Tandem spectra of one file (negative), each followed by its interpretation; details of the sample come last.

spec = Spectrum(id="S1", precMz=216.0876, precursorCharge="1-", peaks=[(154.0869, 100, "C8H12NO2- (CH2O3 lost)"), (172.0981, 53, "C8H14NO3- (CO2 lost)"), (145.8565, 10), (59.0127, 9, "C2H3O2-"), (67.0021, 9, "H3O4-"), (84.0651, 8), (74.0243, 8, "C2H4NO2-")])
Assignment: C9H14NO5-; most likely C9H15NO5 as [M-H]-. No structure assigned. (p = 0.95). RT 50 s. CE 57.

spec = Spectrum(id="S2", precMz=209.0123, precursorCharge="1-", peaks=[(80.9643, 100, "HO3S-"), (209.0122, 23, "C6H9O6S- precursor")])
Assignment: C6H9O6S-; most likely C6H10O6S as [M-H]-. No structure assigned. (p = 1.00). RT 50 s. CE 57.

spec = Spectrum(id="S3", precMz=190.0539, precursorCharge="1-", peaks=[(148.0431, 100, "C5H10NO2S- (C2H2O lost)"), (142.0502, 78, "C6H8NO3- (CH4S lost)"), (190.0537, 71, "C7H12NO3S- precursor"), (84.0447, 28, "C4H6NO-"), (98.0603, 24, "C5H8NO- (C2H4O2S lost)"), (112.0394, 10, "C5H6NO2- (C2H6OS lost)"), (100.0395, 3, "C4H6NO2- (C3H6OS lost)"), (167.1474, 3), (174.7869, 3), (84.0151, 3), (57.0334, 2, "C3H5O-"), (153.1220, 2)])
Assignment: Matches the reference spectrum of N-acetyl-dl-methionine. Formula C7H13NO3S, ion [M-H]-, structure CSCCC(N=C(C)O)C(=O)O. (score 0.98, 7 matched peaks). RT 51 s. CE 57.

spec = Spectrum(id="S4", precMz=229.1192, precursorCharge="1-", peaks=[(229.1195, 100, "C10H17N2O4- precursor"), (88.0396, 62, "C3H6NO2-"), (157.1342, 38, "C8H17N2O- (C2O3 lost)"), (140.0708, 14, "C7H10NO2- (C3H7NO2 lost)"), (211.1077, 10, "C10H15N2O3- (H2O lost)"), (217.1264, 9), (121.9602, 8)])
Assignment: Ion formula C10H17N2O4-; adduct and structure open. (p = 1.00). RT 53 s. CE 57.

spec = Spectrum(id="S5", precMz=226.1196, precursorCharge="1-", peaks=[(226.1196, 100, "C10H16N3O3- precursor"), (167.0823, 25, "C8H11N2O2- (C2H5NO lost)"), (208.1091, 18, "C10H14N3O2- (H2O lost)"), (98.0240, 17, "C4H4NO2-"), (183.1135, 17, "C9H15N2O2- (HNCO lost)"), (165.1029, 12, "C9H13N2O- (CH3NO2 lost)"), (111.0190, 11, "C4H3N2O2-"), (96.0081, 10, "C4H2NO2-"), (129.1028, 8, "C6H13N2O- (C4H3NO2 lost)"), (182.0279, 6), (155.0823, 5, "C7H11N2O2- (C3H5NO lost)"), (209.0933, 5, "C10H13N2O3- (NH3 lost)"), (82.0289, 5, "C4H4NO-"), (110.0116, 5), (139.0868, 5, "C7H11N2O- (C3H5NO2 lost)"), (127.0867, 4, "C6H11N2O- (C4H5NO2 lost)"), (58.0287, 3, "C2H4NO-"), (166.0862, 2, "C9H12NO2- (CH4N2O lost)"), (82.0653, 2, "C5H8N-"), (206.7546, 2), (112.0761, 2, "C6H10NO-"), (98.0453, 2)])
Assignment: C10H16N3O3-; most likely C10H17N3O3 as [M-H]-. No structure assigned. Class: Carboxylic acids and derivatives. (p = 0.97). RT 54 s. CE 57.
Structure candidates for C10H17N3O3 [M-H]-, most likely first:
- 0.44 CC(C)CC1NC(=O)C(CC(N)=O)NC1=O
- 0.21 Cordycedipeptide A, CCC(C)C1NC(=O)C(CC(N)=O)NC1=O
- 0.35 other

spec = Spectrum(id="S6", precMz=206.9966, precursorCharge="1-", peaks=[(80.9643, 100, "HO3S-"), (206.9966, 40, "C6H7O6S- precursor"), (79.9565, 12)])
Assignment: C6H7O6S-; most likely C6H8O6S as [M-H]-. No structure assigned. (p = 0.99). RT 56 s. CE 57.
Structure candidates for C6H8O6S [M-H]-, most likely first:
- 0.31 hydroxy-[5-(hydroxymethyl)furan-2-yl]methanesulfonic acid, O=S(=O)(O)C(O)c1ccc(CO)o1
- 0.05 2-(2,5-dioxooxolan-3-yl)ethanesulfonic acid, O=C1CC(CCS(=O)(=O)O)C(=O)O1
- 0.05 (4-methyl-2,5-dioxooxolan-3-yl)methanesulfonic acid, CC1C(=O)OC(=O)C1CS(=O)(=O)O
- 0.03 4.5-Dimethyl-3-hydroxy-2,5-dihydrofuran-2-one sulfate, CC1=C(OS(=O)(=O)O)C(=O)OC1C
- 0.56 other

spec = Spectrum(id="S7", precMz=147.0656, precursorCharge="1-", peaks=[(147.0655, 100, "C6H11O4- precursor"), (71.0494, 74, "C4H7O- (C2H4O3 lost)"), (85.0286, 53, "C4H5O2- (C2H6O2 lost)"), (101.0236, 21, "C4H5O3- (C2H6O lost)"), (103.0392, 19, "C4H7O3- (C2H4O lost)"), (57.0334, 11, "C3H5O- (C3H6O3 lost)"), (73.0282, 5, "C3H5O2- (C3H6O2 lost)"), (101.0597, 5, "C5H9O2- (CH2O2 lost)"), (104.9630, 4), (114.0598, 4)])
Assignment: Ion formula C6H11O4-; adduct and structure open. (p = 1.00). RT 56 s. CE 57.

spec = Spectrum(id="S8", precMz=136.9906, precursorCharge="1-", peaks=[(79.9565, 100), (136.9906, 43, "C3H5O4S- precursor"), (64.9693, 10, "HO2S- (C3H4O2 lost)"), (73.0283, 4), (93.0336, 3), (59.0126, 2)])
Assignment: C3H5O4S-; most likely C3H6O4S as [M-H]-. No structure assigned. (p = 0.99). RT 57 s. CE 57.
Structure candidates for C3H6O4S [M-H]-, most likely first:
- 0.12 2-oxopropane-1-sulfonic acid, CC(=O)CS(=O)(=O)O
- 0.04 oxiran-2-ylmethanesulfonic acid, O=S(=O)(O)CC1CO1
- 0.84 other

spec = Spectrum(id="S9", precMz=241.1193, precursorCharge="1-", peaks=[(241.1193, 100, "C11H17N2O4- precursor"), (197.1293, 19, "C10H17N2O2- (CO2 lost)"), (181.0976, 14, "C9H13N2O2- (C2H4O2 lost)"), (124.0269, 13), (169.0977, 9, "C8H13N2O2- (C3H4O2 lost)"), (71.0127, 7, "C3H3O2-"), (111.0193, 7, "C4H3N2O2-"), (112.0270, 4), (154.1227, 3, "C9H16NO- (C2HNO3 lost)"), (140.0704, 3, "C7H10NO2-"), (112.0396, 3, "C5H6NO2-"), (223.1086, 3, "C11H15N2O3- (H2O lost)"), (139.0871, 2, "C7H11N2O-"), (155.0822, 2, "C7H11N2O2- (C4H6O2 lost)"), (168.0901, 2), (59.0127, 2, "C2H3O2-"), (140.0589, 2), (111.0549, 2, "C5H7N2O-"), (193.1186, 2), (124.9931, 1)])
Assignment: Ion formula C11H17N2O4-; adduct and structure open. (p = 1.00). RT 58 s. CE 57.

spec = Spectrum(id="S10", precMz=218.1031, precursorCharge="1-", peaks=[(88.0395, 100, "C3H6NO2-"), (146.0816, 55, "C6H12NO3- from *NC(=O)C(O)C(C)(C)CO"), (218.1033, 55, "C9H16NO5- precursor"), (71.0493, 19, "C4H7O- from *C(C)(C)CO"), (71.0131, 10, "C3H3O2-"), (99.0445, 7, "C5H7O2-"), (116.0707, 3, "C5H10NO2-")])
Assignment: [M-H]-, C9H17NO5, CC(C)(CO)C(O)C(=O)NCCC(=O)O, pantothenic acid [level 2]. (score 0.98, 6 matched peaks). RT 60 s. CE 57.

spec = Spectrum(id="S11", precMz=275.1040, precursorCharge="1-", peaks=[(275.1044, 100, "C14H15N2O4- precursor"), (124.0271, 23), (215.0829, 16, "C12H11N2O2- (C2H4O2 lost)"), (231.1136, 15, "C13H15N2O2- (CO2 lost)"), (111.0194, 8, "C4H3N2O2-"), (154.9745, 8), (93.9407, 7), (127.9542, 7), (71.0128, 7, "C3H3O2-"), (72.0599, 6)])
Assignment: Ion formula C14H15N2O4-; adduct and structure open. (p = 0.98). RT 61 s. CE 57.

spec = Spectrum(id="S12", precMz=173.0926, precursorCharge="1-", peaks=[(130.0866, 100, "C6H12NO2- (HNCO lost)"), (128.9639, 3), (130.0569, 2), (130.1102, 2)])
Assignment: C7H13N2O3-; most likely C7H14N2O3 as [M-H]-. No structure assigned. (p = 0.99). RT 63 s. CE 57.
Structure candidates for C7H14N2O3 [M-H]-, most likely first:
- 0.19 CC(C)CC(NC(N)=O)C(=O)O
- 0.15 2-(carbamoylamino)-3-methylpentanoic acid, CCC(C)C(NC(N)=O)C(=O)O
- 0.66 other

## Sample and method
Instrument: Thermo Q Exactive HF hybrid Orbitrap
Medium: Brain Heart Infusion
Dose: 20 µM
Run type: medium control
Treatment: Metoclopramidehydrochloride
Material: bacterial growth medium
Sample metadata: sample source: bacterial growth media
Project: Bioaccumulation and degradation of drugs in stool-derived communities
